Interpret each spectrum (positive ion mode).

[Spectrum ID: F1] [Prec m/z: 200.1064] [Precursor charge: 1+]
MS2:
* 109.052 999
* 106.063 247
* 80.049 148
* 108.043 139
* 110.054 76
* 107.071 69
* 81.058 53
C13H14NO+; most likely C13H13NO as [M+H]+. No structure assigned. tR 5.4 min.
Peaks:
m/z 108.043 C6H6NO+
m/z 106.063 C7H8N+
m/z 80.049 C5H6N+

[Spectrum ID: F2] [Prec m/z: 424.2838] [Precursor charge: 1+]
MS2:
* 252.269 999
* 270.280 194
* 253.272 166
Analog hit: LPE O-16:1 | [M+H]+ | delta -14.0157 | -CH2. Likely C20H42NO6P, observed as [M+H]+. Reads as one CH2 fewer (demethylated form or lower homolog). The link is tentative. tR 6.5 min.
Peaks:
m/z 270.280 C17H36NO+
m/z 252.269 C17H34N+

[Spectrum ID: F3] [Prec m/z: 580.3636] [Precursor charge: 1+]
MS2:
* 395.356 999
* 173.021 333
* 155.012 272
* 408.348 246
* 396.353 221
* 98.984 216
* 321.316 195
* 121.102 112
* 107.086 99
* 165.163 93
C28H55NO9P+; most likely C28H54NO9P as [M+H]+. No structure assigned. tR 8.1 min.
Peaks:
m/z 408.348 C25H46NO3+
m/z 395.356 C25H47O3+
m/z 321.316 C22H41O+
m/z 173.021 C3H10O6P+
m/z 165.163 C12H21+
m/z 121.102 C9H13+
m/z 107.086 C8H11+
m/z 98.984 H4O4P+

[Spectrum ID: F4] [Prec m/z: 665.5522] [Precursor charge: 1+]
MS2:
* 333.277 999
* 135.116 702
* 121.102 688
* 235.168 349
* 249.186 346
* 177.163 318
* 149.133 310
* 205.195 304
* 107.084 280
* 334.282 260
Composition C44H73O4+; not identified further. tR 8.7 min.
Peaks:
m/z 333.277 C22H37O2+
m/z 249.186 C16H25O2+
m/z 235.168 C15H23O2+
m/z 205.195 C15H25+
m/z 177.163 C13H21+
m/z 149.133 C11H17+
m/z 135.116 C10H15+
m/z 121.102 C9H13+
m/z 107.084 C8H11+

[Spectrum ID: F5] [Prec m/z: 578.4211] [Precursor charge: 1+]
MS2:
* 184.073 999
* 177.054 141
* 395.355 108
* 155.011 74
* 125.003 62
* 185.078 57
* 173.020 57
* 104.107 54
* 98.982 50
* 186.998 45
[M+H]+ of LPC 22:1, C30H60NO7P (rule-based lipid annotation). tR 8.7 min.
Peaks:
m/z 186.998 C3H8O7P+
m/z 184.073 C5H15NO4P+
m/z 177.054 C10H9O3+
m/z 173.020 C3H10O6P+
m/z 104.107 C5H14NO+

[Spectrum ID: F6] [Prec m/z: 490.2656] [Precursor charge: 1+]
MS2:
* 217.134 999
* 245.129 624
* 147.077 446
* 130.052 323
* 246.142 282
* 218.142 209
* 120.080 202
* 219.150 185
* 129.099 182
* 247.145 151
C24H36N5O6+; most likely C24H35N5O6 as [M+H]+. No structure assigned. Likely class: Polypeptides. tR 3.0 min.
Ranked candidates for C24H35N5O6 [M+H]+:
CC(C)C(NC(=O)C(Cc1ccccc1)NC(=O)C1CCCN1)C(=O)NC(CCC(N)=O)C(=O)O (in silico) (0.21)
not listed (0.79)
Peaks:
m/z 247.145 C14H19N2O2+
m/z 246.142 C10H20N3O4+
m/z 245.129 C14H17N2O2+
m/z 219.150 C13H19N2O+
m/z 217.134 C13H17N2O+
m/z 147.077 C5H11N2O3+
m/z 120.080 C8H10N+

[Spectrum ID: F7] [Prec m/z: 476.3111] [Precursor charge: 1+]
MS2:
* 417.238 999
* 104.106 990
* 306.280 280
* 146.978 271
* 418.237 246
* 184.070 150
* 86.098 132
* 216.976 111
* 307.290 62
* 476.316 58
Composition C22H48NNaO6P+; not identified further. tR 6.2 min.
Peaks:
m/z 476.316 C22H48NNaO6P+ precursor
m/z 417.238 C19H39NaO6P+
m/z 104.106 C5H14NO+

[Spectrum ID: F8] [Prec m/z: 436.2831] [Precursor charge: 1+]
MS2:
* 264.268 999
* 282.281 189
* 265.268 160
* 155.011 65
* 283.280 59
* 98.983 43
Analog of LPE O-16:1; mass difference -2.0157, -H2. So [M+H]+ of C21H42NO6P. Likely change: two fewer hydrogens (one more ring or double bond). The formula is firmer than the structure. tR 6.3 min.
Peaks:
m/z 282.281 C18H36NO+
m/z 264.268 C18H34N+
m/z 98.983 H4O4P+

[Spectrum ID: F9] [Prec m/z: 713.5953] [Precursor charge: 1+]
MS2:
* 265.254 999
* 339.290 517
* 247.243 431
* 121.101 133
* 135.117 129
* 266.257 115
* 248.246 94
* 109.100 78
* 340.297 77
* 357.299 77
Composition C42H81O8+; not identified further. tR 8.4 min.
Peaks:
m/z 357.299 C21H41O4+
m/z 339.290 C21H39O3+
m/z 265.254 C18H33O+
m/z 247.243 C18H31+
m/z 135.117 C10H15+
m/z 121.101 C9H13+
m/z 109.100 C8H13+

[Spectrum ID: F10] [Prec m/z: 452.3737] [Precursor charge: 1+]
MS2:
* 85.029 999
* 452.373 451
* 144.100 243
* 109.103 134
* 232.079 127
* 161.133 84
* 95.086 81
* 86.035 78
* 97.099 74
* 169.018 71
Composition C27H50NO4+; not identified further. tR 8.1 min.
Peaks:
m/z 452.373 C27H50NO4+ precursor
m/z 161.133 C12H17+
m/z 144.100 C7H14NO2+
m/z 109.103 C8H13+
m/z 97.099 C7H13+
m/z 95.086 C7H11+
m/z 85.029 C4H5O2+

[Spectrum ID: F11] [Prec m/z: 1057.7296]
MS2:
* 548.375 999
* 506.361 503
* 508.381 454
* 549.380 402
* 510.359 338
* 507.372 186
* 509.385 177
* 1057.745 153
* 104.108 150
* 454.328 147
Not annotated. tR 7.0 min.

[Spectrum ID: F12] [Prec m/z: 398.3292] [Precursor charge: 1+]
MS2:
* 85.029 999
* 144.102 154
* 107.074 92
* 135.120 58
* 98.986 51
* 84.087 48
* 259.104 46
C23H44NO4+; most likely C23H44NO4 as [M]+. No structure assigned. tR 7.1 min.
Peaks:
m/z 144.102 C7H14NO2+
m/z 85.029 C4H5O2+

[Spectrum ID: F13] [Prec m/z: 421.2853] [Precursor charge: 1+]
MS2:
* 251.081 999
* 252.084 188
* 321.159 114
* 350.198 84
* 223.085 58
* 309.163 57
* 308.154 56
C27H37N2O2+; most likely C27H36N2O2 as [M+H]+. No structure assigned. tR 10.0 min.
Ranked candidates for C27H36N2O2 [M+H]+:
1-(2-ethylhexylamino)-4-(pentylamino)anthracene-9,10-dione, CCCCCNc1ccc(NCC(CC)CCCC)c2c1C(=O)c1ccccc1C2=O (0.10)
CCCCCCCCNc1ccc(NCCCCC)c2c1C(=O)c1ccccc1C2=O (in silico) (0.09)
CCCCC(CC)CNc1ccc(NCCC(C)C)c2c1C(=O)c1ccccc1C2=O (0.09)
not listed (0.72)
Peaks:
m/z 321.159 C20H21N2O2+
m/z 309.163 C19H21N2O2+
m/z 251.081 C15H11N2O2+
m/z 223.085 C14H11N2O+

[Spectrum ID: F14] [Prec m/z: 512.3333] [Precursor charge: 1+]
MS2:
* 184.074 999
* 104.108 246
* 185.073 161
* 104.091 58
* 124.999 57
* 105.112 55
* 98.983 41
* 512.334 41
C24H51NO8P+; most likely C24H50NO8P as [M+H]+. No structure assigned. Likely class: Glycerophospholipids. tR 5.5 min.
Peaks:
m/z 512.334 C24H51NO8P+ precursor
m/z 124.999 C2H6O4P+
m/z 104.108 C5H14NO+
m/z 98.983 H4O4P+

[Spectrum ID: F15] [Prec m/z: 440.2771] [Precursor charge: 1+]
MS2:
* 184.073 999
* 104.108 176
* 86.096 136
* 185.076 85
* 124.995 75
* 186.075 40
lysophosphatidylcholine; LPC 12:0; C20H42NO7P; [M+H]+. tR 5.5 min.
Peaks:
m/z 186.075 C8H12NO4+
m/z 104.108 C5H14NO+
m/z 86.096 C5H12N+

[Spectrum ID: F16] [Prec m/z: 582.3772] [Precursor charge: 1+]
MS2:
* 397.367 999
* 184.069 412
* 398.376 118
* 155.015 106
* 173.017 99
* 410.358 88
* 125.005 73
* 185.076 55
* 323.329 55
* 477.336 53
Composition C28H57NO9P+; not identified further. Likely class: Glycerophospholipids. tR 13.2 min.
Peaks:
m/z 397.367 C25H49O3+
m/z 323.329 C22H43O+

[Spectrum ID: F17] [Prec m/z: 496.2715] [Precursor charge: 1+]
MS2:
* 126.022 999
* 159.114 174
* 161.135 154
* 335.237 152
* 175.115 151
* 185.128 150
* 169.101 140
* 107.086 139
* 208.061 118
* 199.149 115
Composition C26H42NO6S+; not identified further. tR 4.4 min.
Peaks:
m/z 199.149 C15H19+
m/z 175.115 C9H19OS+
m/z 169.101 C13H13+
m/z 161.135 C9H21S+
m/z 126.022 C2H8NO3S+
m/z 107.086 C8H11+

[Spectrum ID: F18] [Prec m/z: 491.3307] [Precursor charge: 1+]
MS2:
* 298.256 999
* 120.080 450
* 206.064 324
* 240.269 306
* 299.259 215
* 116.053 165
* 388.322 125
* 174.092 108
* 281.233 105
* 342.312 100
C28H47N2O3S+; most likely C28H46N2O3S as [M+H]+. No structure assigned. Likely class: Carboxylic acids and derivatives. tR 9.3 min.
Ranked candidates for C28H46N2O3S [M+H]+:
CCCCCCCCCCCCCCCC1NC(C(=O)NC(Cc2ccccc2)C(=O)O)CS1 (in silico) (0.19)
not listed (0.81)
Peaks:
m/z 298.256 C18H36NS+
m/z 240.269 C16H34N+
m/z 206.064 C11H12NOS+
m/z 174.092 C11H12NO+
m/z 120.080 C8H10N+
m/z 116.053 C5H10NS+

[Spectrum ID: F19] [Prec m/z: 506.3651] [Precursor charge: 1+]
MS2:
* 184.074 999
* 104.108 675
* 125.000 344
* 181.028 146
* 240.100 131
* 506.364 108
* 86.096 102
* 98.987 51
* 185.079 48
Composition C26H53NO6P+; not identified further. tR 7.1 min.
Peaks:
m/z 506.364 C26H53NO6P+ precursor
m/z 125.000 C2H6O4P+
m/z 104.108 C5H14NO+
m/z 86.096 C5H12N+

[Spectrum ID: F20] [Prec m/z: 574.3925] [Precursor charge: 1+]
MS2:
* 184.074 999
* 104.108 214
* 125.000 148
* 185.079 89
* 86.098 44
Composition C30H57NO7P+; not identified further. tR 7.3 min.
Peaks:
m/z 125.000 C2H6O4P+
m/z 104.108 C5H14NO+
m/z 86.098 C5H12N+

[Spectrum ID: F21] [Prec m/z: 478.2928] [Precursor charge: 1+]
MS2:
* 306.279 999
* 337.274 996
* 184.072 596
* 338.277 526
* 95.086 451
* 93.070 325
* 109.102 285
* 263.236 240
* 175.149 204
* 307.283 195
Composition C23H45NO7P+; not identified further. tR 6.3 min.
Peaks:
m/z 337.274 C21H37O3+
m/z 306.279 C20H36NO+
m/z 263.236 C18H31O+
m/z 184.072 C5H15NO4P+
m/z 175.149 C13H19+
m/z 109.102 C8H13+
m/z 95.086 C7H11+
m/z 93.070 C7H9+

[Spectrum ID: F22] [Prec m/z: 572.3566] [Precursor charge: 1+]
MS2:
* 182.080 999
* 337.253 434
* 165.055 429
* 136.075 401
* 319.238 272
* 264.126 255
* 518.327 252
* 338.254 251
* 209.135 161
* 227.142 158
[M+H]+ of C33H49NO7. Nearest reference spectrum Tyr-CA, CC(CCC(=O)NC(Cc1ccc(O)cc1)C(=O)O)C1CCC2C3C(O)CC4CC(O)CCC4(C)C3CC(O)C12C; the fit is partial, so an isomer is as likely. tR 5.2 min.
Peaks:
m/z 518.327 C33H44NO4+
m/z 338.254 C16H36NO6+
m/z 337.253 C24H33O+
m/z 227.142 C16H19O+
m/z 182.080 C9H12NO3+
m/z 165.055 C9H9O3+
m/z 136.075 C8H10NO+

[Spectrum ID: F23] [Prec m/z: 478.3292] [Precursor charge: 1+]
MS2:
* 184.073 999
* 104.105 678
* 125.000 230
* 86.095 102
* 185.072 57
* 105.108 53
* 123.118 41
Composition C24H49NO6P+; not identified further. tR 6.0 min.
Peaks:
m/z 184.073 C5H15NO4P+
m/z 125.000 C2H6O4P+
m/z 123.118 C9H15+
m/z 104.105 C5H14NO+
m/z 86.095 C5H12N+

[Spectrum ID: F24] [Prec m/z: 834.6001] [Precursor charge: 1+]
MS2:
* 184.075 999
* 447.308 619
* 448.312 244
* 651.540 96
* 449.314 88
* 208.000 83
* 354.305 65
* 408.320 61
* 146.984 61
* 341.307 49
C48H85NO8P+; most likely C48H84NO8P as [M+H]+. No structure assigned. tR 9.0 min.
Peaks:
m/z 408.320 C21H47NO4P+
m/z 208.000 C5H7NO6P+
m/z 146.984 C4H4O4P+

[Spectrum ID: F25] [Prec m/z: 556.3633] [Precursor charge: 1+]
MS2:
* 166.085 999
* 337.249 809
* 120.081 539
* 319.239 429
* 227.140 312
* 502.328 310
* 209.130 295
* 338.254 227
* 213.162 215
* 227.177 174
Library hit: Phe-CA; C33H49NO6; [M+H]+; CC(CCC(=O)NC(Cc1ccccc1)C(=O)O)C1CCC2C3C(O)CC4CC(O)CCC4(C)C3CC(O)C12C. tR 5.7 min.
Peaks:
m/z 502.328 C33H44NO3+
m/z 337.249 C24H33O+
m/z 227.177 C17H23+
m/z 213.162 C16H21+
m/z 209.130 C16H17+
m/z 166.085 C9H12NO2+ from *NC(Cc1ccccc1)C(=O)O
m/z 120.081 C8H10N+ phenylalanine immonium

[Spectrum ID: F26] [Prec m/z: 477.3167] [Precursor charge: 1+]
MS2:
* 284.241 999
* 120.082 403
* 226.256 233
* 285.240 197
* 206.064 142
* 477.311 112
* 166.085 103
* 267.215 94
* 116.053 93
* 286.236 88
C27H45N2O3S+; most likely C27H44N2O3S as [M+H]+. No structure assigned. tR 8.9 min.
Ranked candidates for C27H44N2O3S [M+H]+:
CCCCCCCCCCCCCCC1NC(C(=O)NC(Cc2ccccc2)C(=O)O)CS1 (in silico) (0.18)
not listed (0.82)
Peaks:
m/z 477.311 C27H45N2O3S+ precursor
m/z 286.236 C16H32NO3+
m/z 285.240 C17H33O3+
m/z 284.241 C17H34NS+
m/z 267.215 C17H31S+
m/z 206.064 C11H12NOS+
m/z 166.085 C9H12NO2+
m/z 120.082 C8H10N+
m/z 116.053 C5H10NS+

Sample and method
Organism or sample type: Mus musculus
Acquired on: maXis
Study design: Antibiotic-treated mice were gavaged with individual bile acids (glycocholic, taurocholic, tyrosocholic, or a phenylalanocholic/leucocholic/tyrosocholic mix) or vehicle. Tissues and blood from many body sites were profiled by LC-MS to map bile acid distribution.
This injection: health: healthy; treatment: gavage of phenylalanocholic, leucocholic and tyrosocholic acid mix; material: stomach; extract: methanol-water (7:3); background: antibiotic treated (ampicillin, vancomycin, neomycin, metronidazole); method: C18 reverse phase, ESI positive, maXis Impact HD
Data set: Antibiotic Mice All Tissue
Keywords: Antibiotics, Bile Acids, Mice tissue
